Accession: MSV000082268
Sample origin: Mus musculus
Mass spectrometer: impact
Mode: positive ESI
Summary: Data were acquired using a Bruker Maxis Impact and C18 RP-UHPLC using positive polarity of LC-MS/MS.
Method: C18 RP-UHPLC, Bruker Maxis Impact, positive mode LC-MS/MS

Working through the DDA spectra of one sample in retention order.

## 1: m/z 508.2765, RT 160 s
72.0820  65
86.0970  435 [C5H12N+]
136.0753  344 [C8H10NO+]
157.0964  146 [C7H13N2O2+]
165.0553  241 [C9H9O3+]
182.0810  803 [C9H12NO3+]
183.0843  97
185.1644  999 [C10H21N2O+]
186.1687  158
193.0952  80
213.1592  355 [C11H21N2O2+]
214.1189  145 [C9H16N3O3+]
235.1097  59
239.1024  507 [C11H15N2O4+]
270.1825  98
279.1344  85 [C14H19N2O4+]
296.1238  289 [C13H18N3O5+]
395.1913  113 [C18H27N4O6+]
Annotation: Likely formula C24H37N5O7 ([M+H]+, ion C24H38N5O7+).
Candidates for C24H37N5O7 [M+H]+, with the chance of each: CC(C)CC(N)C(=O)NC(C(=O)NCC(=O)NCC(=O)NC(Cc1ccc(O)cc1)C(=O)O)C(C)C (in silico) (0.08); CCC(C)C(N)C(=O)NC(C(=O)NCC(=O)NCC(=O)NC(Cc1ccc(O)cc1)C(=O)O)C(C)C (in silico) (0.03); not listed (0.89)

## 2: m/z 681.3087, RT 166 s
159.1128  37
181.0577  69
199.0710  63 [C8H11N2O4+]
217.0817  47 [C8H13N2O5+]
250.0836  68
268.0930  124 [C11H14N3O5+]
279.1338  999 [C14H19N2O4+]
280.1372  189
286.1028  350 [C11H16N3O6+]
287.1066  50
304.1139  182 [C11H18N3O7+]
339.1678  46
357.1776  32
375.1896  55
385.1723  100 [C16H25N4O7+]
403.1848  68
526.2098  34
681.3033  42 [precursor]
Annotation: Likely formula C30H44N6O12 ([M+H]+, ion C30H45N6O12+). Likely class: Polypeptides.
Candidates for C30H44N6O12 [M+H]+, with the chance of each: CC(C)C(NC(=O)C(CO)NC(=O)C(CO)NC(=O)C(N)CCC(=O)O)C(=O)N1CCCC1C(=O)NC(Cc1ccc(O)cc1)C(=O)O (in silico) (0.17); not listed (0.83)

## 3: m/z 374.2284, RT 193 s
84.0457  157
86.0970  707 [C5H12N+]
102.0557  158 [C4H8NO2+]
120.0803  518
130.0653  324 [C9H8N+]
132.0806  364 [C9H10N+]
132.1010  309 [C6H14NO2+]
142.0657  103 [C10H8N+]
143.1164  111
156.0775  247 [C6H10N3O2+]
158.0962  237 [C11H12N+]
159.0913  999 [C10H11N2+]
160.0953  103
170.0593  474 [C11H8NO+]
185.1062  104
197.1289  378 [C10H17N2O2+]
215.1381  353 [C10H19N2O3+]
243.1331  446 [C11H19N2O4+]
Annotation: Likely formula C17H31N3O6 ([M+H]+, ion C17H32N3O6+).

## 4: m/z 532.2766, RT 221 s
130.0648  70 [C9H8N+]
132.0805  113 [C9H10N+]
143.0443  53 [C5H7N2O3+]
144.0802  78 [C10H10N+]
159.0913  999 [C10H11N2+]
160.0943  115
170.0600  56 [C11H8NO+]
187.0871  72 [C11H11N2O+]
187.1055  71
215.1030  54 [C9H15N2O4+]
273.1598  40
274.1185  206 [C14H16N3O3+]
275.1224  34
284.1031  41 [C15H14N3O3+]
301.1545  342 [C17H21N2O3+]
302.1126  113 [C15H16N3O4+]
302.1574  77
318.1813  138 [C17H24N3O3+]
Annotation: Likely formula C26H37N5O7 ([M+H]+, ion C26H38N5O7+).
Candidates for C26H37N5O7 [M+H]+, with the chance of each: CCC(C)C(NC(=O)C(Cc1c[nH]c2ccccc12)NC(=O)C(CC(=O)O)NC(=O)C(N)C(C)C)C(=O)O (in silico) (0.08); CC(C)CC(NC(=O)C(Cc1c[nH]c2ccccc12)NC(=O)C(CC(=O)O)NC(=O)C(N)C(C)C)C(=O)O (in silico) (0.04); not listed (0.88)
